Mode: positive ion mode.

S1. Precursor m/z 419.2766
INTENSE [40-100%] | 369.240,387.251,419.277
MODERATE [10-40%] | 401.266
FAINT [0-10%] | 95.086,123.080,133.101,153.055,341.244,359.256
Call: Ion C23H40NaO5+, likely [M+Na]+ of C23H40O5; structure open. Class: Fatty Acyls. Eluted at 746 s.
Peak assignments: 387.251 C22H36NaO4+ loss of CH4O; 401.266 C23H38NaO4+ loss of H2O; 419.277 precursor

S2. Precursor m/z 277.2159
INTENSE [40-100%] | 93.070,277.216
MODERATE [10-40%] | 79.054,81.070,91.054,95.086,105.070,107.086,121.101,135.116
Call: [M+H]+ of C18H28O2. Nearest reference: FA 18:4; the fit is partial. Class: fatty acid. Eluted at 553 s.
Peak assignments: 79.054 C6H7+; 81.070 C6H9+; 91.054 C7H7+; 93.070 C7H9+; 95.086 C7H11+; 105.070 C8H9+; 107.086 C8H11+; 121.101 C9H13+; 135.116 C10H15+; 277.216 precursor

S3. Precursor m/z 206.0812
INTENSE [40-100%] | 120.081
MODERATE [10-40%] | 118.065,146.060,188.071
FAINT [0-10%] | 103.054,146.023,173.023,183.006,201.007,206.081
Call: Ion formula C11H12NO3+; adduct and structure open. Possibly formed in the source. Eluted at 937 s.
Peak assignments: 103.054 C8H7+; 118.065 C8H8N+ loss of C3H4O3; 120.081 C8H10N+ loss of C3H2O3; 146.060 C9H8NO+ loss of C2H4O2; 188.071 C11H10NO2+ loss of H2O; 206.081 precursor

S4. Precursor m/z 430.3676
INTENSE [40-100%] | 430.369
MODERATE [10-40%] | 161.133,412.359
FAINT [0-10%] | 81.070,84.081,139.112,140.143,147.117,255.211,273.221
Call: Ion C28H48NO2+, likely [M+H]+ of C28H47NO2; structure open. Class: Steroids and steroid derivatives. Eluted at 522 s.
Peak assignments: 81.070 C6H9+; 84.081 C5H10N+; 139.112 C9H15O+; 140.143 C9H18N+; 147.117 C11H15+; 161.133 C12H17+; 255.211 C19H27+; 273.221 C19H29O+; 412.359 C28H46NO+ loss of H2O; 430.369 precursor
Chance of each structure for C28H47NO2 [M+H]+: 28-Methylspirosolan-3-ol, CC1CCC2(OC3CC4C5CCC6CC(O)CCC6(C)C5CCC4(C)C3C2C)N(C)C1 (0.23); COC1CCC2(C)C(CCC3C2CCC2(C)C3CC3OC4(CCC(C)CN4)C(C)C32)C1 (0.10); CCC1C2C(CC3C4CCC5CC(O)CCC5(C)C4CCC32C)OC12CCC(C)CN2 (0.08); other (0.59)

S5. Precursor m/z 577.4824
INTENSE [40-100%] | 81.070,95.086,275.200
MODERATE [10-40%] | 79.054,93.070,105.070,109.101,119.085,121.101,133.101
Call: Tentative composition C36H65O5+. Eluted at 842 s.
Peak assignments: 79.054 C6H7+; 81.070 C6H9+; 93.070 C7H9+; 95.086 C7H11+; 105.070 C8H9+; 109.101 C8H13+; 119.085 C9H11+; 121.101 C9H13+; 133.101 C10H13+; 275.200 C18H27O2+

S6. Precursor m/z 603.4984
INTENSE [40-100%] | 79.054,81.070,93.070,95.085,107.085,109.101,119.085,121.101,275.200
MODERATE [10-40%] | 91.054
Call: Level 4: C38H66O5 | [M+H]+. Eluted at 843 s.
Peak assignments: 79.054 C6H7+; 81.070 C6H9+; 91.054 C7H7+; 93.070 C7H9+; 95.085 C7H11+; 107.085 C8H11+; 109.101 C8H13+; 119.085 C9H11+; 121.101 C9H13+; 275.200 C18H27O2+

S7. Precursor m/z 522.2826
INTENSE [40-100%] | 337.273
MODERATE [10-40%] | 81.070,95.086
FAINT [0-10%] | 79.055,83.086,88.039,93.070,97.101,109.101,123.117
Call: Ion formula C24H45NO9P+; adduct and structure open. Class: Glycerophospholipids. Eluted at 691 s.
Peak assignments: 79.055 C6H7+; 81.070 C6H9+; 83.086 C6H11+; 88.039 C3H6NO2+; 93.070 C7H9+; 95.086 C7H11+; 97.101 C7H13+; 109.101 C8H13+; 123.117 C9H15+; 337.273 C21H37O3+

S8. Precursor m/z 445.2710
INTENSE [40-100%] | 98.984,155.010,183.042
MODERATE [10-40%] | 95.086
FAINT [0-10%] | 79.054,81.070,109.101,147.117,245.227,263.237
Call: Ion formula C23H42O6P+; adduct and structure open. This ion alone may not settle the call. Eluted at 854 s.
Peak assignments: 81.070 C6H9+; 95.086 C7H11+; 98.984 H4O4P+; 109.101 C8H13+; 155.010 C3H8O5P+; 183.042 C5H12O5P+

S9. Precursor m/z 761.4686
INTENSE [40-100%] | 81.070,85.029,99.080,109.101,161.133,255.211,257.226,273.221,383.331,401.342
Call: Ion C39H69O14+, likely [M+H]+ of C39H68O14; structure open. Class: Steroids and steroid derivatives. Eluted at 528 s.
Peak assignments: 81.070 C6H9+; 85.029 C4H5O2+; 99.080 C6H11O+; 109.101 C8H13+; 161.133 C12H17+; 255.211 C19H27+; 257.226 C19H29+; 273.221 C19H29O+; 383.331 C27H43O+; 401.342 C27H45O2+

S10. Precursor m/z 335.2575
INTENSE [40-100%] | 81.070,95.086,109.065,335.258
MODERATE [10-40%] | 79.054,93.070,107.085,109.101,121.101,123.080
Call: Level 3: related to FA 18:3 methyl ester, with +C2H2O (+42.0106 Da). That gives C21H34O3 ([M+H]+). The formula is firmer than the structure. Eluted at 836 s.
Peak assignments: 79.054 C6H7+; 81.070 C6H9+; 93.070 C7H9+; 95.086 C7H11+; 107.085 C8H11+; 109.065 C7H9O+; 109.101 C8H13+; 121.101 C9H13+; 123.080 C8H11O+; 335.258 precursor

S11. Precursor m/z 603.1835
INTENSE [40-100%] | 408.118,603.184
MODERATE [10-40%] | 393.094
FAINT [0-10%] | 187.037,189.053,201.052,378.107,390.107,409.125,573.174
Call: Ion C31H32NaO11+, likely [M+Na]+ of C31H32O11; structure open. Class: 2-arylbenzofuran flavonoids. Eluted at 585 s.
Peak assignments: 187.037 C9H8NaO3+; 189.053 C9H10NaO3+; 201.052 C10H10NaO3+; 393.094 C20H18NaO7+; 408.118 C21H21NaO7+•; 409.125 C21H22NaO7+; 573.174 C30H30NaO10+ loss of CH2O; 603.184 precursor
Chance of each structure for C31H32O11 [M+Na]+: COc1cc(C(=O)C(CO)Oc2c(OC)cc(C3Oc4c(OC)cc(C=CC=O)cc4C3CO)cc2OC)ccc1O (in silico) (0.16); other (0.84)

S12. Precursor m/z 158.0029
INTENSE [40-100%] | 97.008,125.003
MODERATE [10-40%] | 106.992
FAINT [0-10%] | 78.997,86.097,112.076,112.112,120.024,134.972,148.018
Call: No confident match or formula. Eluted at 933 s.

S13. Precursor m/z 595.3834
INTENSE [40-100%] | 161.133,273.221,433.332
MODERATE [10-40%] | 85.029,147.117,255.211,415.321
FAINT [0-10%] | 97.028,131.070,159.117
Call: Ion C33H55O9+, likely [M+H]+ of C33H54O9; structure open. Class: Steroids and steroid derivatives. Eluted at 538 s.
Peak assignments: 85.029 C4H5O2+; 97.028 C5H5O2+; 131.070 C6H11O3+; 147.117 C11H15+; 159.117 C12H15+; 161.133 C12H17+; 255.211 C19H27+; 273.221 C19H29O+; 415.321 C27H43O3+; 433.332 C27H45O4+

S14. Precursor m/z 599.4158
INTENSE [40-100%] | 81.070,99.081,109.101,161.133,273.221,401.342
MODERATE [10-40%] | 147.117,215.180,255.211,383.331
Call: Ion C33H59O9+, likely [M+H]+ of C33H58O9; structure open. Class: Steroids and steroid derivatives. Eluted at 528 s.
Peak assignments: 81.070 C6H9+; 99.081 C6H11O+; 109.101 C8H13+; 147.117 C11H15+; 161.133 C12H17+; 215.180 C16H23+; 255.211 C19H27+; 273.221 C19H29O+; 401.342 C27H45O2+
Chance of each structure for C33H58O9 [M+H]+: CC(CCC(O)C(C)C1C(O)CC2C3CCC4CC(O)CCC4(C)C3CCC21C)COC1OC(CO)C(O)C(O)C1O (in silico) (0.12); other (0.88)

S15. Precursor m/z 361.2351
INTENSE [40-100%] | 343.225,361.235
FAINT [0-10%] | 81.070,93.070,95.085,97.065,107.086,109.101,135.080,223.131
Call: Ion C20H34NaO4+, likely [M+Na]+ of C20H34O4; structure open. Eluted at 811 s.
Peak assignments: 95.085 C7H11+; 109.101 C8H13+; 135.080 C9H11O+; 223.131 C11H20NaO3+; 343.225 C20H32NaO3+ loss of H2O; 361.235 precursor

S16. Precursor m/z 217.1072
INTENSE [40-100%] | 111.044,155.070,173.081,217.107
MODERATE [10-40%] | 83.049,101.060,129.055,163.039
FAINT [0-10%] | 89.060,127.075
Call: Ion formula C10H17O5+; adduct and structure open. Eluted at 537 s.
Peak assignments: 83.049 C5H7O+; 89.060 C4H9O2+; 101.060 C5H9O2+; 111.044 C6H7O2+; 127.075 C7H11O2+ loss of C3H6O3; 129.055 C6H9O3+ loss of C4H8O2; 155.070 C8H11O3+ loss of C2H6O2; 173.081 C8H13O4+ loss of C2H4O; 217.107 precursor

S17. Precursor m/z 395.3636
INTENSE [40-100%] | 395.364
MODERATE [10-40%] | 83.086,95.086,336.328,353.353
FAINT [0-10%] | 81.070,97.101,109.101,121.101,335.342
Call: Ion formula C24H47N2O2+; adduct and structure open. Eluted at 874 s.
Peak assignments: 81.070 C6H9+; 83.086 C6H11+; 95.086 C7H11+; 97.101 C7H13+; 109.101 C8H13+; 121.101 C9H13+; 335.342 C22H43N2+ loss of C2H4O2; 336.328 C22H42NO+ loss of C2H5NO; 353.353 C22H45N2O+ loss of C2H2O; 395.364 precursor

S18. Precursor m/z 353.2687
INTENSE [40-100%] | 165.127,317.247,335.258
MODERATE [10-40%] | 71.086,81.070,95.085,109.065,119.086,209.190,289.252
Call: Level 3: related to FA 18:2;O, with +C3H4O (+56.0262 Da). That gives C21H36O4 ([M+H]+). The link is tentative. Eluted at 760 s.
Peak assignments: 81.070 C6H9+; 95.085 C7H11+; 119.086 C9H11+; 165.127 C11H17O+; 289.252 C20H33O+ loss of CH2O2 + H2O; 317.247 C21H33O2+ loss of 2 H2O; 335.258 C21H35O3+ loss of H2O

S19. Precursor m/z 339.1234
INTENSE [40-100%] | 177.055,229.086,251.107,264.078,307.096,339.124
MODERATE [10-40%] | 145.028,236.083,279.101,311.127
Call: Ion formula C20H19O5+; adduct and structure open. Eluted at 555 s.
Peak assignments: 145.028 C9H5O2+; 177.055 C10H9O3+; 229.086 C14H13O3+; 236.083 C16H12O2+•; 251.107 C17H15O2+ loss of C3H4O3; 264.078 C17H12O3+•; 279.101 C18H15O3+ loss of C2H4O2; 307.096 C19H15O4+ loss of CH4O; 311.127 C19H19O4+ loss of CO; 339.124 precursor

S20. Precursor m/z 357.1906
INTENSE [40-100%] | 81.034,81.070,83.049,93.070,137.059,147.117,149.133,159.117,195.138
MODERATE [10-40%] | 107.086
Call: Ion formula C18H29O7+; adduct and structure open. Eluted at 550 s.
Peak assignments: 81.034 C5H5O+; 81.070 C6H9+; 83.049 C5H7O+; 93.070 C7H9+; 107.086 C8H11+; 137.059 C8H9O2+; 147.117 C11H15+; 149.133 C11H17+; 159.117 C12H15+; 195.138 C12H19O2+

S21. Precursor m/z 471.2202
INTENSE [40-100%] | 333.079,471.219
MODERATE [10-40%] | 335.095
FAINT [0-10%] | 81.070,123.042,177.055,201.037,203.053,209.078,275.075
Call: Ion C21H36NaO10+, likely [M+Na]+ of C21H36O10; structure open. Eluted at 547 s.
Peak assignments: 333.079 C11H18NaO10+; 335.095 C11H20NaO10+; 471.219 precursor
Chance of each structure for C21H36O10 [M+Na]+: CC(C)=CCCC(C)=CCOC1OC(COC2OC(CO)C(O)C2O)C(O)C(O)C1O (0.09); Linalyl beta-vicianoside, C=CC(C)(CCC=C(C)C)OC1OC(COC2OCC(O)C(O)C2O)C(O)C(O)C1O (0.06); C=CC(C)(CCC=C(C)C)OC1OC(COC2OC(CO)C(O)C2O)C(O)C(O)C1O (0.05); C=CC(C)(CCC=C(C)C)OC1OC(COC2OCC(O)(CO)C2O)C(O)C(O)C1O (0.04); other (0.76)

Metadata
Species: Solanum lycopersicum
MS platform: Q Exactive
Material: Seedling
Method: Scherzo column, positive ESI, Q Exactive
Extract: methanol-water (1:1)
Time: 2 days post planting
Project: Tomato Endophyte Positive Mode
Tags: Tomato, Endophyte
